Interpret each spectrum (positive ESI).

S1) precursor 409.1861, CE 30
strong (>30%): 188.071 [C11H10NO2+]
medium (5-30%): 205.098 [C11H13N2O2+] 189.075
weak (<5%): 159.091 146.061 [C9H8NO+]
Call: The ion is C22H25N4O4+. Likely class: Indoles and derivatives. Retention time: 5.2 min.
Chance of each structure for C11H12N2O2 [2M+H]+: 0.30 Tryptophan, NC(Cc1c[nH]c2ccccc12)C(=O)O | 0.70 other

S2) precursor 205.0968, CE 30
strong (>30%): 188.071 [C11H10NO2+ loss of NH3] 146.061 [C9H8NO+ loss of C2H5NO]
medium (5-30%): 189.075 159.091 144.080
Call: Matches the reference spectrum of Tryptophan. Formula C11H12N2O2, ion [M+H]+, structure NC(Cc1c[nH]c2ccccc12)C(=O)O. Ambiguous: O=C(O)CNCc1c[nH]c2ccccc12 fits too. Compound class: Indoles and derivatives. Retention time: 5.2 min.

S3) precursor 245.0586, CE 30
strong (>30%): 170.027 [C7H8NO2S+ loss of C2H5NO2] 142.032 [C6H8NOS+]
medium (5-30%): 199.053
weak (<5%): 245.059 [precursor] 227.050 143.036
Call: The ion is C9H13N2O4S+. Likely class: Carboxylic acids and derivatives. Retention time: 5.0 min.

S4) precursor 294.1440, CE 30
strong (>30%): 276.135 [C14H18N3O3+ loss of H2O] 231.115 [C13H15N2O2+ loss of CH5NO2] 166.087 [C9H12NO2+] 120.081 [C8H10N+] 83.061 [C4H7N2+]
medium (5-30%): 277.114 254.888 236.878 232.097 [C13H14NO3+ loss of CH6N2O] 230.128 148.042 130.065 [C9H8N+] 129.102 [C6H13N2O+] 101.072 [C4H9N2O+] 86.097 [C5H12N+] 84.045 [C4H6NO+] 74.061 [C3H8NO+] 70.066 [C4H8N+]
weak (<5%): 277.967 268.903 259.108 [C14H15N2O3+ loss of H2O + NH3] 250.895 248.901 233.980 226.894 218.867 208.882 186.093 167.090 149.023 132.082 102.055 70.977
Call: C14H20N3O4+; most likely C14H19N3O4 as [M+H]+. No structure assigned. Likely class: Carboxylic acids and derivatives. Retention time: 5.2 min.
Chance of each structure for C14H19N3O4 [M+H]+: 0.49 Gln-Phe, NC(=O)CCC(N)C(=O)NC(Cc1ccccc1)C(=O)O | 0.51 other

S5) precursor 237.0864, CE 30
strong (>30%): 188.070 146.061 [C9H8NO+ loss of C2H5NO3]
medium (5-30%): 219.083 203.082 202.073 192.102 191.081 174.055 [C10H8NO2+ loss of CH5NO2] 157.076 [C10H9N2+ loss of CH4O4] 136.076 [C8H10NO+] 74.025 [C2H4NO2+] 71.039
weak (<5%): 220.098 164.028 155.106 141.165 130.065 118.065 95.086
Call: C11H13N2O4+; most likely C11H12N2O4 as [M+H]+. No structure assigned. Retention time: 5.2 min.
Chance of each structure for C11H12N2O4 [M+H]+: 0.33 Formylkynurenine, NC(CC(=O)c1ccccc1NC=O)C(=O)O | 0.10 3-(3-hydroxy-2-oxo-2,3-dihydro-1H-indol-3-yl)-alanine, NC(CC1(O)C(=O)Nc2ccccc21)C(=O)O | 0.03 4-(2-aminophenyl)-2-formamido-4-oxobutanoic acid, Nc1ccccc1C(=O)CC(NC=O)C(=O)O | 0.54 other

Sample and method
Organism or sample type: Homo sapiens
MS platform: Agilent 6545 QTOF
Preparation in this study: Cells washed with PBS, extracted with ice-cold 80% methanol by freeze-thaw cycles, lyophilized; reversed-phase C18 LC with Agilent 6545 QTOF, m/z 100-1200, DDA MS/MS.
Material: breast cancer cells
Genotype: control (empty vector)
Extract: 80% methanol
Strain: MDA-MB-231
Run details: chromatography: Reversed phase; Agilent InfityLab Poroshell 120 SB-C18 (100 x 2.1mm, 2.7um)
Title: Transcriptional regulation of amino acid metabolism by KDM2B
